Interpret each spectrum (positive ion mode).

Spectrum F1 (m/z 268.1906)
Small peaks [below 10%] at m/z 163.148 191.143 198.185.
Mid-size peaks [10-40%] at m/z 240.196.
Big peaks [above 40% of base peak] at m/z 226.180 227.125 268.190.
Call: The ion is C15H26NO3+. Retention time: 5.2 min.
Fragment ions: 163.148 C12H19+; 191.143 C13H19O+; 198.185 C12H24NO+; 226.180 C13H24NO2+; 240.196 C14H26NO2+; 268.190 C15H26NO3+ (precursor)

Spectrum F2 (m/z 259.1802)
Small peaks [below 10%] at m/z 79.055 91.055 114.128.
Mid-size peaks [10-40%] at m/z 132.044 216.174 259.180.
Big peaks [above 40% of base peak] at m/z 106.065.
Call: The ion is C16H23N2O+. Retention time: 5.5 min.
Fragment ions: 79.055 C6H7+; 91.055 C7H7+; 106.065 C7H8N+; 114.128 C7H16N+; 132.044 C8H6NO+; 216.174 C15H22N+; 259.180 C16H23N2O+ (precursor)

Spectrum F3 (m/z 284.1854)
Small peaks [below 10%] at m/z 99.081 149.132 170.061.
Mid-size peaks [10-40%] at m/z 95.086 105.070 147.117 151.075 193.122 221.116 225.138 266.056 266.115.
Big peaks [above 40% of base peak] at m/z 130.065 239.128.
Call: The ion is C15H26NO4+. Retention time: 5.1 min.
Fragment ions: 95.086 C7H11+; 99.081 C6H11O+; 105.070 C8H9+; 130.065 C9H8N+; 147.117 C11H15+; 149.132 C11H17+; 151.075 C9H11O2+; 193.122 C12H17O2+; 239.128 C13H19O4+

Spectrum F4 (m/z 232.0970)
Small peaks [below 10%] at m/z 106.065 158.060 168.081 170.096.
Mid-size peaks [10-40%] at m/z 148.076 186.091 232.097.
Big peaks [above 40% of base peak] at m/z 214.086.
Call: Likely formula C13H13NO3 ([M+H]+, ion C13H14NO3+). Retention time: 5.1 min.
Fragment ions: 106.065 C7H8N+; 148.076 C9H10NO+; 158.060 C10H8NO+; 168.081 C12H10N+; 170.096 C12H12N+; 186.091 C12H12NO+; 214.086 C13H12NO2+; 232.097 C13H14NO3+ (precursor)

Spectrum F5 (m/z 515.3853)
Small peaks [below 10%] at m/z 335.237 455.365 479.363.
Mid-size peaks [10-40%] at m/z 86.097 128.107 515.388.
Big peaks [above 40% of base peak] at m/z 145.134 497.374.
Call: Formula only (level 4): C31H50N2O4, [M+H]+. Retention time: 5.8 min.
Fragment ions: 86.097 C5H12N+; 128.107 C7H14NO+; 145.134 C7H17N2O+; 455.365 C29H47N2O2+; 479.363 C31H47N2O2+; 497.374 C31H49N2O3+; 515.388 C31H51N2O4+ (precursor)

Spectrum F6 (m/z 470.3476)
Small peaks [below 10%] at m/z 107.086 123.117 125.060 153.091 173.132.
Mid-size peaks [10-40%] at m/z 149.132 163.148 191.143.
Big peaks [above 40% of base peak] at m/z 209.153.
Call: Likely formula C26H44O6 ([M+NH4]+, ion C26H48NO6+). Retention time: 5.2 min.
Fragment ions: 107.086 C8H11+; 123.117 C9H15+; 125.060 C7H9O2+; 149.132 C11H17+; 153.091 C9H13O2+; 163.148 C12H19+; 173.132 C13H17+; 191.143 C13H19O+; 209.153 C13H21O2+

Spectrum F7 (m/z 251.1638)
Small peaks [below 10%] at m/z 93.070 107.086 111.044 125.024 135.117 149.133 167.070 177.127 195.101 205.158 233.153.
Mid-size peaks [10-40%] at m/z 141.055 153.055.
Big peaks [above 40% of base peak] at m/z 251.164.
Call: The ion is C15H23O3+. Retention time: 5.1 min.
Fragment ions: 93.070 C7H9+; 107.086 C8H11+; 111.044 C6H7O2+; 125.024 C6H5O3+; 135.117 C10H15+; 141.055 C7H9O3+; 149.133 C11H17+; 153.055 C8H9O3+; 167.070 C9H11O3+; 177.127 C12H17O+; 195.101 C11H15O3+; 205.158 C14H21O+; 251.164 C15H23O3+ (precursor)

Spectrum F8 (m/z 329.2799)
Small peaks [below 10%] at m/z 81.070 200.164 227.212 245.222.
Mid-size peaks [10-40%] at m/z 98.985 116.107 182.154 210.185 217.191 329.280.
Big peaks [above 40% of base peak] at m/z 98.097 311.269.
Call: Likely formula C18H36N2O3 ([M+H]+, ion C18H37N2O3+). Retention time: 5.1 min.
Fragment ions: 81.070 C6H9+; 98.097 C6H12N+; 116.107 C6H14NO+; 182.154 C11H20NO+; 200.164 C11H22NO2+; 210.185 C13H24NO+; 217.191 C11H25N2O2+; 227.212 C13H27N2O+; 245.222 C13H29N2O2+; 311.269 C18H35N2O2+; 329.280 C18H37N2O3+ (precursor)

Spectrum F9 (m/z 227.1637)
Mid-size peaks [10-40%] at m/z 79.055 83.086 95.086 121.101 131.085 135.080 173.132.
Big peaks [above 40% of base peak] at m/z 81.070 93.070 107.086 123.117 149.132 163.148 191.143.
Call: The ion is C13H23O3+. Retention time: 5.3 min.
Fragment ions: 79.055 C6H7+; 81.070 C6H9+; 83.086 C6H11+; 93.070 C7H9+; 95.086 C7H11+; 107.086 C8H11+; 121.101 C9H13+; 123.117 C9H15+; 131.085 C10H11+; 149.132 C11H17+; 163.148 C12H19+; 173.132 C13H17+; 191.143 C13H19O+

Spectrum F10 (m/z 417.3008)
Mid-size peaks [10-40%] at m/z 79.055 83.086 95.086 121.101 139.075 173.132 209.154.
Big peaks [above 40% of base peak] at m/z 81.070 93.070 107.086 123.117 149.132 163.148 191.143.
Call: Precursor ion composition C26H41O4+; no structure assigned. Retention time: 5.2 min.
Fragment ions: 79.055 C6H7+; 81.070 C6H9+; 83.086 C6H11+; 93.070 C7H9+; 95.086 C7H11+; 107.086 C8H11+; 121.101 C9H13+; 123.117 C9H15+; 139.075 C8H11O2+; 149.132 C11H17+; 163.148 C12H19+; 173.132 C13H17+; 191.143 C13H19O+; 209.154 C13H21O2+

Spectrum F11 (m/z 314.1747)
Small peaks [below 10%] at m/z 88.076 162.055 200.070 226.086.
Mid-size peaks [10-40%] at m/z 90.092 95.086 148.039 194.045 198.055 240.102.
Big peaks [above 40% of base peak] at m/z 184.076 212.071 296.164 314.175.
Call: The ion is best explained as C19H24NO3+. Retention time: 5.6 min.
Fragment ions: 88.076 C4H10NO+; 90.092 C4H12NO+; 95.086 C7H11+; 148.039 C8H6NO2+; 162.055 C9H8NO2+; 184.076 C12H10NO+; 198.055 C12H8NO2+; 200.070 C12H10NO2+; 212.071 C13H10NO2+; 226.086 C14H12NO2+; 240.102 C15H14NO2+; 296.164 C19H22NO2+; 314.175 C19H24NO3+ (precursor)

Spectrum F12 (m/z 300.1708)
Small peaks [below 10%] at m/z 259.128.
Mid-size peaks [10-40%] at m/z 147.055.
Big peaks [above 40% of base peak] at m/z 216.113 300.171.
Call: Likely formula C17H21N3O2 ([M+H]+, ion C17H22N3O2+). Class: Diazanaphthalenes. Retention time: 5.1 min.
Fragment ions: 147.055 C8H7N2O+; 216.113 C12H14N3O+; 300.171 C17H22N3O2+ (precursor)

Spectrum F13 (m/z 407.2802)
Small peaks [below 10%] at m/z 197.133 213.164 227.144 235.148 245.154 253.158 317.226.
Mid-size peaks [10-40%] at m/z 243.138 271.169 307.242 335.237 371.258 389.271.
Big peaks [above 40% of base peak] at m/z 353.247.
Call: Neutral formula C24H38O5 ([M+H]+); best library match 3-alpha-7-beta-12-keto, SMILES CC(CCC(=O)O)C1CCC2C3C(O)CC4CC(O)CCC4(C)C3CC(=O)C12C. Belongs to Lipids and lipid-like molecules > Steroids and steroid derivatives. Retention time: 5.7 min.
Fragment ions: 197.133 C15H17+; 213.164 C16H21+; 245.154 C16H21O2+; 307.242 C23H31+; 317.226 C24H29+; 335.237 C24H31O+; 353.247 C24H33O2+; 371.258 C24H35O3+

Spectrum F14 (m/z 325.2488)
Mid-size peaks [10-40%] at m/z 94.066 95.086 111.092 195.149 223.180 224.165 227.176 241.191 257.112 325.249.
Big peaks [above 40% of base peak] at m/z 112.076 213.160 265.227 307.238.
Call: The ion is C18H33N2O3+. Retention time: 5.1 min.
Fragment ions: 94.066 C6H8N+; 95.086 C7H11+; 111.092 C6H11N2+; 112.076 C6H10NO+; 195.149 C11H19N2O+; 213.160 C11H21N2O2+; 223.180 C13H23N2O+; 224.165 C13H22NO2+; 227.176 C12H23N2O2+; 241.191 C13H25N2O2+; 265.227 C16H29N2O+; 307.238 C18H31N2O2+; 325.249 C18H33N2O3+ (precursor)

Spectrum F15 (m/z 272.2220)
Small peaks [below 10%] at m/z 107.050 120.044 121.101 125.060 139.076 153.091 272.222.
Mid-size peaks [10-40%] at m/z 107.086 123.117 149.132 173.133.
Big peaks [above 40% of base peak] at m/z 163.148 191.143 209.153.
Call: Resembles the [M+NH4]+ spectrum of 2-(6-hydroxy-6-methyloctyl)-2H-furan-5-one (CCC(C)(O)CCCCCC1C=CC(=O)O1, m/z 244.1907); the precursor differs by +C2H4. So [M+NH4]+ of C15H26O3. The scaffold is a hypothesis. Retention time: 5.4 min.
Fragment ions: 107.050 C7H7O+; 107.086 C8H11+; 121.101 C9H13+; 123.117 C9H15+; 125.060 C7H9O2+; 139.076 C8H11O2+; 149.132 C11H17+; 163.148 C12H19+; 173.133 C13H17+; 191.143 C13H19O+; 209.153 C13H21O2+; 272.222 C15H30NO3+ (precursor)

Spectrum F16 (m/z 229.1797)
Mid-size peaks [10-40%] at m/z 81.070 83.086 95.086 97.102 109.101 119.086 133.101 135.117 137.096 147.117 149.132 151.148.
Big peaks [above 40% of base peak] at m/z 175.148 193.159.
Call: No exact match. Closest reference: 3-hydroxylauric acid, CCCCCCCCCC(O)CC(=O)O ([M+H]+ 217.1798), shifted by +12.0000 (+C). Likely C13H24O3, observed as [M+H]+. The formula is firmer than the structure. Retention time: 5.6 min.
Fragment ions: 81.070 C6H9+; 83.086 C6H11+; 95.086 C7H11+; 97.102 C7H13+; 109.101 C8H13+; 119.086 C9H11+; 133.101 C10H13+; 135.117 C10H15+; 147.117 C11H15+; 149.132 C11H17+; 151.148 C11H19+; 175.148 C13H19+; 193.159 C13H21O+

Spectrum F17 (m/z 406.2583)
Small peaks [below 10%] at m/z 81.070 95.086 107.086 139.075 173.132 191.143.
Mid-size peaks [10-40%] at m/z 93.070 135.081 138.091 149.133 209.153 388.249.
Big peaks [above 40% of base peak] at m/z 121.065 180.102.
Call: Likely formula C23H35NO5 ([M+H]+, ion C23H36NO5+). Retention time: 5.8 min.
Fragment ions: 81.070 C6H9+; 93.070 C7H9+; 95.086 C7H11+; 107.086 C8H11+; 121.065 C8H9O+; 135.081 C9H11O+; 138.091 C8H12NO+; 139.075 C8H11O2+; 149.133 C11H17+; 173.132 C13H17+; 180.102 C10H14NO2+; 191.143 C13H19O+; 209.153 C13H21O2+; 388.249 C23H34NO4+

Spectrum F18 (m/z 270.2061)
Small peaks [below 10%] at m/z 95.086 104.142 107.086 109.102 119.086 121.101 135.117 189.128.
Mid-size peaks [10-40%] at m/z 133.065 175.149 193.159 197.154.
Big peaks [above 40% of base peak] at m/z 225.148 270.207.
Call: The ion is C15H28NO3+. Retention time: 5.5 min.
Fragment ions: 95.086 C7H11+; 107.086 C8H11+; 109.102 C8H13+; 119.086 C9H11+; 121.101 C9H13+; 133.065 C9H9O+; 135.117 C10H15+; 175.149 C13H19+; 189.128 C13H17O+; 193.159 C13H21O+; 197.154 C12H21O2+; 225.148 C13H21O3+; 270.207 C15H28NO3+ (precursor)

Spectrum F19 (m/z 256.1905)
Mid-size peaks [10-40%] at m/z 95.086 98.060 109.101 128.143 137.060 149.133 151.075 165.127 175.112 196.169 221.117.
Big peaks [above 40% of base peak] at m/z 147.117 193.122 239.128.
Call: The ion is C14H26NO3+. Retention time: 5.1 min.
Fragment ions: 95.086 C7H11+; 109.101 C8H13+; 137.060 C8H9O2+; 147.117 C11H15+; 149.133 C11H17+; 165.127 C11H17O+; 175.112 C12H15O+; 193.122 C12H17O2+; 196.169 C12H22NO+

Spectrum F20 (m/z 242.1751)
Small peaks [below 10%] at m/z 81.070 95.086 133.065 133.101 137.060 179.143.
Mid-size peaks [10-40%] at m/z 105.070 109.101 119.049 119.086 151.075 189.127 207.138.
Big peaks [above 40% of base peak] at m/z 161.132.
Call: Level 3: related to the [M+NH4]+ ion of 2-(7-hydroxy-6-methyloctyl)-2H-furan-5-one, CC(O)C(C)CCCCCC1C=CC(=O)O1, with -H2 (-2.0157 Da). So [M+NH4]+ of C13H20O3. The scaffold is a hypothesis. Retention time: 5.1 min.
Fragment ions: 81.070 C6H9+; 95.086 C7H11+; 105.070 C8H9+; 109.101 C8H13+; 119.049 C8H7O+; 119.086 C9H11+; 133.065 C9H9O+; 133.101 C10H13+; 161.132 C12H17+; 189.127 C13H17O+; 207.138 C13H19O2+

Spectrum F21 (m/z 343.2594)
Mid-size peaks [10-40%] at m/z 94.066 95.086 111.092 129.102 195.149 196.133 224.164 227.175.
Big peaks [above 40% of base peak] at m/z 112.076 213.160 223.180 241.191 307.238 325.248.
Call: Likely formula C18H34N2O4 ([M+H]+, ion C18H35N2O4+). Class: Fatty Acyls. Retention time: 5.2 min.
Fragment ions: 94.066 C6H8N+; 95.086 C7H11+; 111.092 C6H11N2+; 112.076 C6H10NO+; 129.102 C6H13N2O+; 195.149 C11H19N2O+; 196.133 C11H18NO2+; 213.160 C11H21N2O2+; 223.180 C13H23N2O+; 224.164 C13H22NO2+; 227.175 C12H23N2O2+; 241.191 C13H25N2O2+; 307.238 C18H31N2O2+; 325.248 C18H33N2O3+

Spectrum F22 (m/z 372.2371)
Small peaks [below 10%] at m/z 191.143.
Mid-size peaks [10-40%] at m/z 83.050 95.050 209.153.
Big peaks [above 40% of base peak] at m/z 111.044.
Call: Likely formula C19H30O6 ([M+NH4]+, ion C19H34NO6+). Retention time: 5.7 min.
Fragment ions: 83.050 C5H7O+; 95.050 C6H7O+; 111.044 C6H7O2+; 191.143 C13H19O+; 209.153 C13H21O2+

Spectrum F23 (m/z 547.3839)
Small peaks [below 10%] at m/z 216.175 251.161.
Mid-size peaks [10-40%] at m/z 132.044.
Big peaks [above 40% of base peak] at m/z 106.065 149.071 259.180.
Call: Unknown. Retention time: 5.5 min.

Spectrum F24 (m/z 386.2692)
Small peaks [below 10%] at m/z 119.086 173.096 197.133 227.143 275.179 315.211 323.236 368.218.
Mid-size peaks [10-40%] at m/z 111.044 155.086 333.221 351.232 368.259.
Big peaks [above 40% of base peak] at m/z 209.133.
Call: The ion is C24H36NO3+. Class: Steroids and steroid derivatives. Retention time: 5.6 min.
Fragment ions: 111.044 C6H7O2+; 119.086 C9H11+; 155.086 C12H11+; 173.096 C12H13O+; 197.133 C15H17+; 209.133 C16H17+; 227.143 C16H19O+; 275.179 C21H23+; 315.211 C24H27+; 323.236 C23H31O+; 333.221 C24H29O+; 351.232 C24H31O2+; 368.259 C24H34NO2+

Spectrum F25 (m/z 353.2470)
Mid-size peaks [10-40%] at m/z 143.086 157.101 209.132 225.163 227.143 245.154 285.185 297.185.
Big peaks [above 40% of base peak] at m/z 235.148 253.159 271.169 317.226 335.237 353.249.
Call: The ion is C24H33O2+. Class: Steroids and steroid derivatives. Retention time: 5.6 min.
Fragment ions: 143.086 C11H11+; 157.101 C12H13+; 209.132 C16H17+; 225.163 C17H21+; 227.143 C16H19O+; 235.148 C18H19+; 245.154 C16H21O2+; 253.159 C18H21O+; 271.169 C18H23O2+; 285.185 C19H25O2+; 297.185 C20H25O2+; 317.226 C24H29+; 335.237 C24H31O+; 353.249 C24H33O2+ (precursor)

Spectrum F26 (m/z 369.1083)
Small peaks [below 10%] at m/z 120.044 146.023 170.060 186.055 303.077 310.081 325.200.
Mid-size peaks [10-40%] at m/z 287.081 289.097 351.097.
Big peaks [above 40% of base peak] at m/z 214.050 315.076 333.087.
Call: Likely formula C19H16N2O6 ([M+H]+, ion C19H17N2O6+). Retention time: 5.2 min.
Fragment ions: 120.044 C7H6NO+; 170.060 C11H8NO+; 186.055 C11H8NO2+; 214.050 C12H8NO3+; 287.081 C18H11N2O2+; 289.097 C18H13N2O2+; 303.077 C18H11N2O3+; 315.076 C19H11N2O3+; 333.087 C19H13N2O4+; 351.097 C19H15N2O5+

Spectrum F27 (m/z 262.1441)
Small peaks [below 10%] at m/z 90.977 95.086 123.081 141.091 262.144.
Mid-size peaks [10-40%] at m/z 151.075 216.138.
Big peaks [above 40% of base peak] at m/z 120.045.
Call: The ion is C15H20NO3+. Retention time: 5.1 min.
Fragment ions: 95.086 C7H11+; 120.045 C7H6NO+; 123.081 C8H11O+; 141.091 C8H13O2+; 151.075 C9H11O2+; 216.138 C14H18NO+; 262.144 C15H20NO3+ (precursor)

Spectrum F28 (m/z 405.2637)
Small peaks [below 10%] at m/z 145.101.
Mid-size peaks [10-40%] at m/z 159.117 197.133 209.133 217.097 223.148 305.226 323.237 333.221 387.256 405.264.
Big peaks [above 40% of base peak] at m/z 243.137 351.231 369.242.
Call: The ion is C24H37O5+. Class: Steroids and steroid derivatives. Retention time: 5.7 min.
Fragment ions: 145.101 C11H13+; 159.117 C12H15+; 197.133 C15H17+; 209.133 C16H17+; 243.137 C16H19O2+; 305.226 C23H29+; 323.237 C23H31O+; 333.221 C24H29O+; 351.231 C24H31O2+; 369.242 C24H33O3+; 405.264 C24H37O5+ (precursor)

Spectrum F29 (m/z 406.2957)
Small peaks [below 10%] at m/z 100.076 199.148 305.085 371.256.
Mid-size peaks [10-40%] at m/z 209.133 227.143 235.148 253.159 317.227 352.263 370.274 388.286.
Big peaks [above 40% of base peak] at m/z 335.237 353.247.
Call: The ion is C24H40NO4+. Class: Steroids and steroid derivatives. Retention time: 5.1 min.
Fragment ions: 100.076 C5H10NO+; 199.148 C15H19+; 209.133 C16H17+; 317.227 C24H29+; 335.237 C24H31O+; 352.263 C24H34NO+; 353.247 C24H33O2+; 370.274 C24H36NO2+; 388.286 C24H38NO3+

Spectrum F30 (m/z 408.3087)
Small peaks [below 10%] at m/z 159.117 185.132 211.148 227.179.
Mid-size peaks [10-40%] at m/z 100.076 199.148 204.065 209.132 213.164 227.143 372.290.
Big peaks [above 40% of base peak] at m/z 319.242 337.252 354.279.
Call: Likely formula C24H41NO4 ([M+H]+, ion C24H42NO4+). Class: Steroids and steroid derivatives. Retention time: 5.5 min.
Chance of each structure for C24H41NO4 [M+H]+: 0.45 CC(CCC(N)=O)C1CCC2C3C(O)CC4CC(O)CCC4(C)C3CC(O)C12C; 0.05 CC(CCC(=O)O)C1CCC2C3C(O)CC4CC(N)CCC4(C)C3CC(O)C12C; 0.50 something else
Fragment ions: 100.076 C5H10NO+; 159.117 C12H15+; 185.132 C14H17+; 199.148 C15H19+; 209.132 C16H17+; 211.148 C16H19+; 213.164 C16H21+; 319.242 C24H31+; 337.252 C24H33O+; 354.279 C24H36NO+; 372.290 C24H38NO2+

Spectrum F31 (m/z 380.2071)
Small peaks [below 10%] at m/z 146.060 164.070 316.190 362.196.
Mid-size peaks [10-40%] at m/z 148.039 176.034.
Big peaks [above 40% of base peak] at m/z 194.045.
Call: Likely formula C20H29NO6 ([M+H]+, ion C20H30NO6+). Class: Carboxylic acids and derivatives. Retention time: 5.8 min.
Fragment ions: 146.060 C9H8NO+; 148.039 C8H6NO2+; 164.070 C9H10NO2+; 176.034 C9H6NO3+; 194.045 C9H8NO4+; 316.190 C19H26NO3+; 362.196 C20H28NO5+

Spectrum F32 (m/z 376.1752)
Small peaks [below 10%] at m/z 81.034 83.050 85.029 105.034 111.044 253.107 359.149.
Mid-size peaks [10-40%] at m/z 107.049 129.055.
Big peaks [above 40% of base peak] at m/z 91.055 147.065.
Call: Likely formula C20H22O6 ([M+NH4]+, ion C20H26NO6+). Retention time: 5.5 min.
Chance of each structure for C20H22O6 [M+NH4]+: 0.13 OCC(O)C1OC(c2ccccc2)OC2COC(c3ccccc3)OC21; 0.08 OC1COC(c2ccccc2)OC1C(O)C1COC(c2ccccc2)O1; 0.08 OCC1OC(c2ccccc2)OC2C(CO)OC(c3ccccc3)OC12; 0.07 OC(C1COC(c2ccccc2)O1)C(O)C1COC(c2ccccc2)O1; 0.05 OC1COC(c2ccccc2)OC(C2COC(c3ccccc3)O2)C1O; 0.59 something else
Fragment ions: 81.034 C5H5O+; 83.050 C5H7O+; 85.029 C4H5O2+; 91.055 C7H7+; 105.034 C7H5O+; 107.049 C7H7O+; 111.044 C6H7O2+; 129.055 C6H9O3+; 147.065 C6H11O4+; 253.107 C13H17O5+; 359.149 C20H23O6+

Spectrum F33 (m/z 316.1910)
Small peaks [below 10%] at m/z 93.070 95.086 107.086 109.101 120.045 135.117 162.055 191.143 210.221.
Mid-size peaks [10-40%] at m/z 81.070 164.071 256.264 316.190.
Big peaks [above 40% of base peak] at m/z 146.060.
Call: Likely formula C19H25NO3 ([M+H]+, ion C19H26NO3+). Retention time: 5.8 min.
Fragment ions: 81.070 C6H9+; 93.070 C7H9+; 95.086 C7H11+; 107.086 C8H11+; 109.101 C8H13+; 120.045 C7H6NO+; 135.117 C10H15+; 146.060 C9H8NO+; 162.055 C9H8NO2+; 164.071 C9H10NO2+; 191.143 C13H19O+; 316.190 C19H26NO3+ (precursor)

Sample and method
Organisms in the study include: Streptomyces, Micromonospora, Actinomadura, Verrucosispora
Instrument: Q Exactive
Strain: PTE-036
Time: 7 days
Medium: medium A1
Extract: ethyl acetate
Method: Q Exactive, C18, positive mode
Material: bacterial culture crude extract
Dataset: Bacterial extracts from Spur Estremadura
